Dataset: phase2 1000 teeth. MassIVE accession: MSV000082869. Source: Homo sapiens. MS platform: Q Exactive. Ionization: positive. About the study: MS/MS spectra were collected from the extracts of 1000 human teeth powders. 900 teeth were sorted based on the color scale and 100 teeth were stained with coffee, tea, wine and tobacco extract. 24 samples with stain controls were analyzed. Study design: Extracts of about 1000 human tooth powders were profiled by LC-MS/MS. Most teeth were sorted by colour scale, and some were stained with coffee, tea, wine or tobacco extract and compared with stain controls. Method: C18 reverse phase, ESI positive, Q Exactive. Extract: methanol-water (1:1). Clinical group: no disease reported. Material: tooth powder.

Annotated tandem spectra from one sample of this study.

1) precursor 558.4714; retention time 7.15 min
81.0698;64 C6H9+|93.0698;42 C7H9+|95.0853;74 C7H11+|109.1009;327 C8H13+
119.0851;40 C9H11+|121.1009;35|125.0961;41 C8H13O+|135.1161;38
137.0959;49 C9H13O+|155.1063;287 C9H15O2+|173.1169;1000 C9H17O3+|189.1119;39
277.2151;196 C18H29O2+|295.2257;157 C18H31O3+
Level 4: C32H60O6 | [M+NH4]+.

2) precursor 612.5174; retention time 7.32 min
81.0699;275 C6H9+|83.0855;141 C6H11+|93.0697;155 C7H9+|95.0853;284 C7H11+
97.1010;155 C7H13+|107.0852;145 C8H11+|109.1010;185 C8H13+|121.1009;202 C9H13+
135.1164;148 C10H15+|151.1114;163 C10H15O+|161.1322;167 C12H17+|189.1118;147 C9H17O4+
277.2154;1000 C18H29O2+|295.2257;523 C18H31O3+
C36H70NO6+; most likely C36H66O6 as [M+NH4]+. No structure assigned.

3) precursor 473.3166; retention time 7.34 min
249.0668;221 C13H14O3P+|305.1289;418 C17H22O3P+ (loss of C12H24)|361.1920;1000 C21H30O3P+ (loss of C8H16)|417.2543;356 C25H38O3P+ (loss of C4H8)
473.3170;79 precursor
C29H46O3P+; most likely C29H45O3P as [M+H]+. No structure assigned. Likely class: Benzene and substituted derivatives.
Possible structures for C29H45O3P [M+H]+ (probability): 0.25 CC(C)(C)c1ccc(OP(C)(=O)Oc2ccc(C(C)(C)C)cc2C(C)(C)C)c(C(C)(C)C)c1 | 0.14 bis(2,4-ditert-butylphenyl) methyl phosphite, COP(Oc1ccc(C(C)(C)C)cc1C(C)(C)C)Oc1ccc(C(C)(C)C)cc1C(C)(C)C | 0.11 Cc1cc(C(C)(C)C)c(OP(O)Oc2ccc(C(C)(C)C)cc2C(C)(C)C)c(C(C)(C)C)c1 | 0.50 something else

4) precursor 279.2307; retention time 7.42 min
79.0542;75 C6H7+|81.0699;914 C6H9+ (loss of C12H22O2)|93.0696;90 C7H9+ (loss of C11H22O2)|95.0853;1000 C7H11+ (loss of C11H20O2)
107.0853;101 C8H11+ (loss of C10H20O2)|109.1009;384 C8H13+ (loss of C10H18O2)|121.1010;103 C9H13+ (loss of C9H18O2)|123.1166;257 C9H15+ (loss of C9H16O2)
135.1164;85 C10H15+ (loss of C8H16O2)|137.1323;189 C10H17+ (loss of C8H14O2)|149.1322;85 C11H17+ (loss of C7H14O2)|173.1323;132
261.2210;71 C18H29O+ (loss of H2O)|279.2310;396 precursor
C18H30O2, seen as [M+H]+: FA 18:3. The chain is known only by its carbons and double bonds. Compound class: fatty acid.

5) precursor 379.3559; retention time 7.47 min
81.0699;389 C6H9+|83.0855;333 C6H11+|95.0853;720 C7H11+|97.1010;365 C7H13+
99.0802;486 C6H11O+|109.1010;1000 C8H13+|111.0802;484 C7H11O+|121.1009;323 C9H13+
123.1166;375 C9H15+|127.1114;593 C8H15O+|169.1219;496 C10H17O2+|289.2879;569 C21H37+ (loss of C4H10O2)
307.2985;414 C21H39O+ (loss of C4H8O)|337.3456;578 C23H45O+ (loss of C2H2O)
Ion formula C25H47O2+; adduct and structure open.

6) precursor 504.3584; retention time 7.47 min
95.0496;15|176.1983;15|229.1234;15|258.9365;18
263.0825;144 C14H16O3P+|319.1086;37|319.1443;406 C18H24O3P+ (loss of C12H27N)|337.7859;16
363.9400;18|367.9202;18|375.1703;77|375.2081;1000 C22H32O3P+ (loss of C8H19N)
431.2714;630 C26H40O3P+ (loss of C4H11N)|487.3344;436
Ion formula C30H51NO3P+; adduct and structure open. This ion alone may not settle the call.

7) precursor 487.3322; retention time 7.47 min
263.0825;268 C14H16O3P+|319.1450;460 C18H24O3P+ (loss of C12H24)|375.2077;1000 C22H32O3P+ (loss of C8H16)|431.2702;317 C26H40O3P+ (loss of C4H8)
487.3323;81 precursor
C30H48O3P+; most likely C30H47O3P as [M+H]+. No structure assigned. Likely class: Benzene and substituted derivatives.
Possible structures for C30H47O3P [M+H]+ (probability): 0.08 CCP(=O)(Oc1ccc(C(C)(C)C)cc1C(C)(C)C)Oc1ccc(C(C)(C)C)cc1C(C)(C)C (in silico) | 0.06 bis(2,4-ditert-butyl-6-methylphenyl) hydrogen phosphite, Cc1cc(C(C)(C)C)cc(C(C)(C)C)c1OP(O)Oc1c(C)cc(C(C)(C)C)cc1C(C)(C)C | 0.04 bis(2,4-ditert-butylphenyl) ethyl phosphite, CCOP(Oc1ccc(C(C)(C)C)cc1C(C)(C)C)Oc1ccc(C(C)(C)C)cc1C(C)(C)C | 0.04 bis(2,6-ditert-butyl-4-methylphenyl) hydrogen phosphite, Cc1cc(C(C)(C)C)c(OP(O)Oc2c(C(C)(C)C)cc(C)cc2C(C)(C)C)c(C(C)(C)C)c1 | 0.78 something else

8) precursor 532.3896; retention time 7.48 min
154.8695;28|263.0818;110 C14H16O3P+|319.1451;317 C18H24O3P+|375.2079;1000 C22H32O3P+ (loss of C10H23N)
431.2712;565 C26H40O3P+ (loss of C6H15N)|487.3332;592 C30H48O3P+ (loss of C2H7N)
Ion formula C32H55NO3P+; adduct and structure open. Likely class: Benzene and substituted derivatives.
